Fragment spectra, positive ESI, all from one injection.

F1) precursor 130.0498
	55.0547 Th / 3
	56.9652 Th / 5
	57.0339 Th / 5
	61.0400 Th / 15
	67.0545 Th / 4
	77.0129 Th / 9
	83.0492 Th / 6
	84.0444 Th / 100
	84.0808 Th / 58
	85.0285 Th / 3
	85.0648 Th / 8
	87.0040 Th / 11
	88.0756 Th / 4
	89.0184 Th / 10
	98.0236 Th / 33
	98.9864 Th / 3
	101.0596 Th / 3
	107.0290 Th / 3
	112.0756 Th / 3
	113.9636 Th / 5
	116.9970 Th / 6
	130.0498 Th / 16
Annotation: Ion formula C5H8NO3+; adduct and structure open. Estimated probability 1.00. It comes off at 0.1 min.
Annotated peaks: 130.0498 = C5H8NO3+ (precursor); 98.0236 = C4H4NO2+ (loss of CH4O); 84.0444 = C4H6NO+ (loss of CH2O2); 57.0339 = C3H5O+ (loss of C2H3NO2)

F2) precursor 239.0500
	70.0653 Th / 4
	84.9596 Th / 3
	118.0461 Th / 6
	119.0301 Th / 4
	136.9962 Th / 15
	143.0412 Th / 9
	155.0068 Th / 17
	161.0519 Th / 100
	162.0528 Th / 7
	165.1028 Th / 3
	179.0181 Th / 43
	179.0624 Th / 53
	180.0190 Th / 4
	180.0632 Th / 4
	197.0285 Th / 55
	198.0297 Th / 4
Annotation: Unknown. It comes off at 0.2 min.

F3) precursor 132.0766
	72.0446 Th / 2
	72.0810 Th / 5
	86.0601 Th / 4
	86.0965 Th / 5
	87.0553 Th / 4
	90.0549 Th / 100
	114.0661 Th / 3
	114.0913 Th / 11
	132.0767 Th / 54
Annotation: Ion formula C4H10N3O2+; adduct and structure open. Likely class: Carboxylic acids and derivatives. Estimated probability 1.00. It comes off at 0.3 min.
Annotated peaks: 132.0767 = C4H10N3O2+ (precursor); 90.0549 = C3H8NO2+ (loss of CH2N2); 87.0553 = C3H7N2O+ (loss of CH3NO)

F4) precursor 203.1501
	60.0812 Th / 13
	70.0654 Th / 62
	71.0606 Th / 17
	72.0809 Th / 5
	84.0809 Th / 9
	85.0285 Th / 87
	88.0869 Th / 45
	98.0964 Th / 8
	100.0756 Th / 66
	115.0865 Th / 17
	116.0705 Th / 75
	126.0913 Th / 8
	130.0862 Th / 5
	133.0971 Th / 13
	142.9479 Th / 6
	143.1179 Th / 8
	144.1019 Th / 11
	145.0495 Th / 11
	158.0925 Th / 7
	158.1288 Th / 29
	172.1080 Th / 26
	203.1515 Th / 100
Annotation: Ion C8H19N4O2+, likely [M+H]+ of C8H18N4O2; structure open. Likely class: Carboxylic acids and derivatives. Estimated probability 0.96. It comes off at 0.3 min.
Structure candidates for C8H18N4O2 [M+H]+, most likely first: Symmetric dimethylarginine, CN=C(NC)NCCCC(N)C(=O)O (42%); other (58%)
Annotated peaks: 203.1515 = C8H19N4O2+ (precursor); 172.1080 = C7H14N3O2+ (loss of CH5N); 158.1288 = C7H16N3O+ (loss of CH3NO); 158.0925 = C6H12N3O2+ (loss of C2H7N); 144.1019 = C7H14NO2+ (loss of CH5N3); 143.1179 = C7H15N2O+ (loss of CH4N2O); 133.0971 = C5H13N2O2+ (loss of C3H6N2); 130.0862 = C6H12NO2+ (loss of C2H7N3); 126.0913 = C7H12NO+ (loss of CH7N3O); 116.0705 = C5H10NO2+ (loss of C3H9N3); 115.0865 = C5H11N2O+ (loss of C3H8N2O); 100.0756 = C5H10NO+; 98.0964 = C6H12N+; 88.0869 = C3H10N3+; 85.0285 = C4H5O2+; 84.0809 = C5H10N+; 72.0809 = C4H10N+; 71.0606 = C3H7N2+; 70.0654 = C4H8N+; 60.0812 = C3H10N+

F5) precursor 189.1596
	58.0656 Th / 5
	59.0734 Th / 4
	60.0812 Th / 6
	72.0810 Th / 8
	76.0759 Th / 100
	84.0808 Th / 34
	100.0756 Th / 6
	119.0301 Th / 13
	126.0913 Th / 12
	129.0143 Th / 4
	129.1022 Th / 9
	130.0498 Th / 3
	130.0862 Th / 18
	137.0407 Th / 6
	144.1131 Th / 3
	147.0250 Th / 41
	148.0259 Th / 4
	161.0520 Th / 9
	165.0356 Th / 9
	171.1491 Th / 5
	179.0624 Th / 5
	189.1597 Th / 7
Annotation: Ion formula C9H21N2O2+; adduct and structure open. Estimated probability 1.00. It comes off at 0.3 min.
Structure candidates for C9H21N2O2 [M]+, most likely first: (2-amino-4-methylpentanoyl)oxy-trimethylazanium, CC(C)CC(N)C(=O)O[N+](C)(C)C (14%); other (86%)
Annotated peaks: 189.1597 = C9H21N2O2+ (precursor); 171.1491 = C9H19N2O+ (loss of H2O); 130.0862 = C6H12NO2+ (loss of C3H9N); 129.1022 = C6H13N2O+ (loss of C3H8O); 126.0913 = C7H12NO+ (loss of C2H9NO); 100.0756 = C5H10NO+ (loss of C4H11NO); 84.0808 = C5H10N+; 76.0759 = C3H10NO+; 72.0810 = C4H10N+; 60.0812 = C3H10N+; 58.0656 = C3H8N+

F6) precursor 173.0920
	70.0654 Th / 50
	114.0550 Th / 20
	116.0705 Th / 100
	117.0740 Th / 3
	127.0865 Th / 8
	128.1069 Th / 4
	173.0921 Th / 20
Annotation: Glycyl-L-proline, NCC(=O)N1CCCC1C(=O)O or a close isomer (C7H12N2O3, [M+H]+). Likely class: Carboxylic acids and derivatives. Estimated probability 0.93. It comes off at 0.3 min.
Structure candidates for C7H12N2O3 [M+H]+, most likely first: Glycyl-L-proline, NCC(=O)N1CCCC1C(=O)O (93%); other (7%)
Annotated peaks: 173.0921 = C7H13N2O3+ (precursor); 127.0865 = C6H11N2O+ (loss of CH2O2); 116.0705 = C5H10NO2+ (loss of C2H3NO); 114.0550 = C5H8NO2+ (loss of C2H5NO); 70.0654 = C4H8N+

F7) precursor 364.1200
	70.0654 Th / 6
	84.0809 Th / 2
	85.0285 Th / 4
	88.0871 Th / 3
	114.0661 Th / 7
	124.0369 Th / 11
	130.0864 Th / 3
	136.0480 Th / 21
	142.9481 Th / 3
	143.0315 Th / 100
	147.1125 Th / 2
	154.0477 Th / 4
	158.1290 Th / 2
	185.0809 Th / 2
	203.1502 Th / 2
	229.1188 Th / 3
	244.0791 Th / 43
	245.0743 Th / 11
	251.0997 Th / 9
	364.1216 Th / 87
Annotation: Ion C12H23NNaO10+, likely [M+Na]+ of C12H23NO10; structure open. Estimated probability 0.95. It comes off at 0.3 min.
Annotated peaks: 364.1216 = C12H23NNaO10+ (precursor); 244.0791 = C8H15NNaO6+; 154.0477 = C5H9NNaO3+; 143.0315 = C4H8NaO4+; 124.0369 = C4H7NNaO2+; 70.0654 = C4H8N+

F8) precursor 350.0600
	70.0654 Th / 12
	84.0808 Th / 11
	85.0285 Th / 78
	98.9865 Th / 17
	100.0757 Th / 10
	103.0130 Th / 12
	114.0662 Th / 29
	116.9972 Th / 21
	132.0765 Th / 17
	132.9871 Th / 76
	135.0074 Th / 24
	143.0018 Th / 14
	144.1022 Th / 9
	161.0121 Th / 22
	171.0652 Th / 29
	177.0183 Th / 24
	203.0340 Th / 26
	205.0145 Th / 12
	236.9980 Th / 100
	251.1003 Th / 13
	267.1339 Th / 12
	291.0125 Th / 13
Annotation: Ion C15H13FN3O4S+; neutral C15H12FN3O4S, RDBE 11; structure open. It comes off at 0.3 min.
Annotated peaks: 291.0125 = C14H8FO4S+ (loss of CH5N3); 205.0145 = C5H7N3O4S+•; 203.0340 = C11H7O4+; 177.0183 = C9H5O4+; 161.0121 = C5H4FNO4+•; 143.0018 = C5H2FNO3+•; 132.9871 = C3H2FN2OS+; 114.0662 = C4H8N3O+; 103.0130 = C2H3N2O3+; 85.0285 = C4H5O2+; 70.0654 = C4H8N+

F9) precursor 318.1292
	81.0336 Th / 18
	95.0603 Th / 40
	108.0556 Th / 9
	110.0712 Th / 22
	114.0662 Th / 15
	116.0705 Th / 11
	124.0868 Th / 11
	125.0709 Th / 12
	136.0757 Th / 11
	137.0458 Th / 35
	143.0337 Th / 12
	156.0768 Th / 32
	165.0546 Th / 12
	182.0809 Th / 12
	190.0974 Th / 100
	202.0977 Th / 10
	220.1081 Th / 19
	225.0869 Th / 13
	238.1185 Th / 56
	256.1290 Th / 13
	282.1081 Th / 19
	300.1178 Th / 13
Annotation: Ion C12H20N3O7+, likely [M+H]+ of C12H19N3O7; structure open. Likely class: Carboxylic acids and derivatives. Estimated probability 0.95. It comes off at 0.4 min.
Structure candidates for C12H19N3O7 [M+H]+, most likely first: <small>D</small>-Fructose-<small>L</small>-histidine, O=C(O)C(Cc1cnc[nH]1)NCC(=O)C(O)C(O)C(O)CO (20%); N-(1-Deoxy-1-fructosyl)histidine, O=C(O)C(Cc1c[nH]cn1)NCC1(O)OC(CO)C(O)C1O (12%); O=C(O)C(Cc1cnc[nH]1)NCC1(O)OCC(O)C(O)C1O (5%); other (63%)
Annotated peaks: 300.1178 = C12H18N3O6+ (loss of H2O); 282.1081 = C12H16N3O5+ (loss of 2 H2O); 256.1290 = C11H18N3O4+ (loss of CH2O3); 238.1185 = C11H16N3O3+ (loss of CH4O4); 225.0869 = C10H13N2O4+ (loss of C2H7NO3); 220.1081 = C11H14N3O2+ (loss of CH6O5); 202.0977 = C11H12N3O+; 190.0974 = C10H12N3O+; 182.0809 = C9H12NO3+; 165.0546 = C9H9O3+; 156.0768 = C6H10N3O2+; 143.0337 = C6H7O4+; 136.0757 = C8H10NO+; 125.0709 = C6H9N2O+; 124.0868 = C6H10N3+; 116.0705 = C5H10NO2+; 114.0662 = C4H8N3O+; 110.0712 = C5H8N3+; 108.0556 = C5H6N3+; 95.0603 = C5H7N2+; 81.0336 = C5H5O+

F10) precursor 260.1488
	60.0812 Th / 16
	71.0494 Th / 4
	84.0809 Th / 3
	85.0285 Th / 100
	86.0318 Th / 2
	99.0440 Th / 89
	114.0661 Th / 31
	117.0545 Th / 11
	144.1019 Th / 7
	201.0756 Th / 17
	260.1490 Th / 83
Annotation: [M+H]+ of CAR 5:1;O, C12H21NO5 (rule-based lipid annotation). Only the carbons, unsaturation and extra oxygens of the chain are known. It comes off at 0.4 min.
Annotated peaks: 260.1490 = C12H22NO5+ (precursor); 201.0756 = C9H13O5+ (loss of C3H9N); 144.1019 = C7H14NO2+; 117.0545 = C5H9O3+; 99.0440 = C5H7O2+; 85.0285 = C4H5O2+; 71.0494 = C4H7O+; 60.0812 = C3H10N+

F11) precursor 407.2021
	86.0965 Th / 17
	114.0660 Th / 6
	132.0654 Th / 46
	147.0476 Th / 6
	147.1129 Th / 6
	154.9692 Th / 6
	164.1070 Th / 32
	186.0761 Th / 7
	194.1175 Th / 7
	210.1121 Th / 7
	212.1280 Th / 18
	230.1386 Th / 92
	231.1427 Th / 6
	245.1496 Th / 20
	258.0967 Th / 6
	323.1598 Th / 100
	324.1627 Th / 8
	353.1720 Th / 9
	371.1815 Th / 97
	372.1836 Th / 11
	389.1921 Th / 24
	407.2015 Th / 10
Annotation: Ion C17H31N2O9+, likely [M+H]+ of C17H30N2O9; structure open. Likely class: Carboxylic acids and derivatives. Estimated probability 0.97. It comes off at 0.4 min.
Annotated peaks: 407.2015 = C17H31N2O9+ (precursor); 389.1921 = C17H29N2O8+ (loss of H2O); 371.1815 = C17H27N2O7+ (loss of 2 H2O); 353.1720 = C17H25N2O6+ (loss of 3 H2O); 323.1598 = C16H23N2O5+ (loss of CH8O4); 258.0967 = C11H16NO6+; 245.1496 = C11H21N2O4+; 230.1386 = C11H20NO4+; 212.1280 = C11H18NO3+; 210.1121 = C11H16NO3+; 194.1175 = C11H16NO2+; 186.0761 = C8H12NO4+; 164.1070 = C10H14NO+; 147.1129 = C6H15N2O2+; 132.0654 = C5H10NO3+; 86.0965 = C5H12N+

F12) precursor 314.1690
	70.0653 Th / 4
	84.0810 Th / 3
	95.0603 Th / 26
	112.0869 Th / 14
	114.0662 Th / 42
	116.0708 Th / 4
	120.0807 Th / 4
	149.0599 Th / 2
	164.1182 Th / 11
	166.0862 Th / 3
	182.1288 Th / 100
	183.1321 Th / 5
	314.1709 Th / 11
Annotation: Ion C14H24N3O5+, likely [M+H]+ of C14H23N3O5; structure open. Estimated probability 0.93. It comes off at 0.5 min.
Annotated peaks: 314.1709 = C14H24N3O5+ (precursor); 182.1288 = C9H16N3O+; 164.1182 = C9H14N3+; 114.0662 = C4H8N3O+; 112.0869 = C5H10N3+; 95.0603 = C5H7N2+

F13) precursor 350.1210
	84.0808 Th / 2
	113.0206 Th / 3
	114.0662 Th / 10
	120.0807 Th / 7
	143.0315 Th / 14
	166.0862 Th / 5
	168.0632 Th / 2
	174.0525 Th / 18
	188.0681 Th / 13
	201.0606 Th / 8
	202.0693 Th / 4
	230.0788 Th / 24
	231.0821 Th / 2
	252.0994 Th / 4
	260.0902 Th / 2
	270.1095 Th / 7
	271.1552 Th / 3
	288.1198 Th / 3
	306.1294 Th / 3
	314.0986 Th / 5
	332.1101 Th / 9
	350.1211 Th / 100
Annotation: Ion C15H21NNaO7+, likely [M+Na]+ of C15H21NO7; structure open. Estimated probability 0.98. It comes off at 0.5 min.
Annotated peaks: 350.1211 = C15H21NNaO7+ (precursor); 332.1101 = C15H19NNaO6+ (loss of H2O); 288.1198 = C14H19NNaO4+ (loss of CH2O3); 270.1095 = C14H17NNaO3+ (loss of CH4O4); 260.0902 = C12H15NNaO4+ (loss of C3H6O3); 230.0788 = C11H13NNaO3+; 202.0693 = C6H13NNaO5+; 188.0681 = C9H11NNaO2+; 174.0525 = C8H9NNaO2+; 168.0632 = C6H11NNaO3+; 166.0862 = C9H12NO2+; 143.0315 = C4H8NaO4+; 120.0807 = C8H10N+; 113.0206 = C3H6NaO3+; 84.0808 = C5H10N+

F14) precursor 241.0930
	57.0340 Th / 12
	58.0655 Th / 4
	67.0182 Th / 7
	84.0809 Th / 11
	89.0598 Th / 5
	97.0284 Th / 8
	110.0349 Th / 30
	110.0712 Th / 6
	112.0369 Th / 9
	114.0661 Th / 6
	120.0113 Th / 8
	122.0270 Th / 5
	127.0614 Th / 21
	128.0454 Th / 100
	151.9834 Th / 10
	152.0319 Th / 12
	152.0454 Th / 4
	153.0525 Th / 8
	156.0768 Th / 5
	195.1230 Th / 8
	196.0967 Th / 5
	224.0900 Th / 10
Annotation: Ion formula C9H13N4O4+; adduct and structure open. Estimated probability 1.00. It comes off at 0.5 min.
Annotated peaks: 224.0900 = C9H12N4O3+•; 156.0768 = C6H10N3O2+ (loss of C3H3NO2); 152.0454 = C6H6N3O2+ (loss of C3H7NO2); 152.0319 = C5H4N4O2+•; 128.0454 = C4H6N3O2+; 127.0614 = C4H7N4O+; 114.0661 = C4H8N3O+; 110.0712 = C5H8N3+; 110.0349 = C4H4N3O+; 97.0284 = C5H5O2+; 89.0598 = C4H9O2+; 84.0809 = C5H10N+; 67.0182 = C4H3O+; 58.0655 = C3H8N+; 57.0340 = C3H5O+

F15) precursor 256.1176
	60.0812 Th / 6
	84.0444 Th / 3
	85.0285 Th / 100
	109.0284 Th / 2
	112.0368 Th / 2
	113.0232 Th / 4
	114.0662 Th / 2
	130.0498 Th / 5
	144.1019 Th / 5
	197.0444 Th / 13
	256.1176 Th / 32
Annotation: Ion formula C12H18NO5+; adduct and structure open. Estimated probability 0.99. It comes off at 0.5 min.
Annotated peaks: 256.1176 = C12H18NO5+ (precursor); 197.0444 = C9H9O5+ (loss of C3H9N); 144.1019 = C7H14NO2+; 130.0498 = C5H8NO3+; 85.0285 = C4H5O2+; 60.0812 = C3H10N+

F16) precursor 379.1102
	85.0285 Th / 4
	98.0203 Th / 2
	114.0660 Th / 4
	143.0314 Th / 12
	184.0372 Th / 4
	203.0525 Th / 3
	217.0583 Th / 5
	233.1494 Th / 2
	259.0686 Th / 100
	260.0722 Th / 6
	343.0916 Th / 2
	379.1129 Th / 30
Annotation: Ion C15H20N2NaO8+, likely [M+Na]+ of C15H20N2O8; structure open. Estimated probability 0.99. It comes off at 0.6 min.
Annotated peaks: 379.1129 = C15H20N2NaO8+ (precursor); 259.0686 = C11H12N2NaO4+; 217.0583 = C9H10N2NaO3+; 143.0314 = C4H8NaO4+; 85.0285 = C4H5O2+

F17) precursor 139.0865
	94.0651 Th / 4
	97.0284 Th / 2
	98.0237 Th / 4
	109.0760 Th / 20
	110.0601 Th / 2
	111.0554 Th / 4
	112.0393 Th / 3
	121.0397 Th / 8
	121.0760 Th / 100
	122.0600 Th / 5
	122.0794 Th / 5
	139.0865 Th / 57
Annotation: Ion C7H11N2O+, likely [M+H]+ of C7H10N2O; structure open. Estimated probability 0.80. It comes off at 0.6 min.
Annotated peaks: 139.0865 = C7H11N2O+ (precursor); 122.0600 = C7H8NO+ (loss of NH3); 121.0760 = C7H9N2+ (loss of H2O); 109.0760 = C6H9N2+ (loss of CH2O)

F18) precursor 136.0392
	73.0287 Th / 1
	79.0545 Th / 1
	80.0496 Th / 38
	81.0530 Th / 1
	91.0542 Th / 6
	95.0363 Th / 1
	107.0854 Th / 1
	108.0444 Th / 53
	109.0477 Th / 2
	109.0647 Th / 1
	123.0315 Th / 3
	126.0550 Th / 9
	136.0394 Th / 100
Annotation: Ion formula C7H6NO2+; adduct and structure open. Estimated probability 1.00. It comes off at 0.7 min.
Annotated peaks: 136.0394 = C7H6NO2+ (precursor); 108.0444 = C6H6NO+ (loss of CO); 80.0496 = C5H6N+ (loss of C2O2)

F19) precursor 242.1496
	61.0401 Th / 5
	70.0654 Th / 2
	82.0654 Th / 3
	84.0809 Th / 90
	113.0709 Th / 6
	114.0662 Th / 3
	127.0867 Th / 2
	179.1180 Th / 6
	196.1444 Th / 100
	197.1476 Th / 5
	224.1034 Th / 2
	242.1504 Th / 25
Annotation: Ion C11H20N3O3+, likely [M+H]+ of C11H19N3O3; structure open. Estimated probability 0.86. It comes off at 0.7 min.
Structure candidates for C11H19N3O3 [M+H]+, most likely first: N6-[(2R)-3,4-Dihydro-2H-pyrrol-2-ylcarbonyl]-lysine, NC(CCCCNC(=O)C1CCC=N1)C(=O)O (33%); 2-amino-6-[[(2S)-2-aminopent-4-ynoyl]amino]hexanoic acid, C#CCC(N)C(=O)NCCCCC(N)C(=O)O (5%); other (62%)
Annotated peaks: 242.1504 = C11H20N3O3+ (precursor); 196.1444 = C10H18N3O+ (loss of CH2O2); 179.1180 = C10H15N2O+ (loss of CH5NO2); 113.0709 = C5H9N2O+; 84.0809 = C5H10N+

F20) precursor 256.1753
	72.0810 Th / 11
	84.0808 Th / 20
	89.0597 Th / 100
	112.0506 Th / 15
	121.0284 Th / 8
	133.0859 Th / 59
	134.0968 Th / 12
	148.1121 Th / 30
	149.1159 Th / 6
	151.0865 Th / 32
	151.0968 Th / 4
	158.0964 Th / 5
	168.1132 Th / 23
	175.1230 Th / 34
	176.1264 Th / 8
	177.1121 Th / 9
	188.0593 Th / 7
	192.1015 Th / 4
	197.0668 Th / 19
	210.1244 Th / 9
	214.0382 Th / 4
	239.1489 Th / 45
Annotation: Ion formula C10H26NO6+; adduct and structure open. Estimated probability 1.00. It comes off at 0.7 min.
Annotated peaks: 239.1489 = C10H23O6+ (loss of NH3); 177.1121 = C8H17O4+ (loss of C2H9NO2); 151.0968 = C6H15O4+; 133.0859 = C6H13O3+; 89.0597 = C4H9O2+

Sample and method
Sample origin: Homo sapiens
Acquired on: Q Exactive
Preparation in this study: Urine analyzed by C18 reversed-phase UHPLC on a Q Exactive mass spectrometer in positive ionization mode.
Material: urine
Method: C18 RP-UHPLC positive mode, Q Exactive
Clinical group: type 1 diabetes
Project: SEED Grants - - Urine
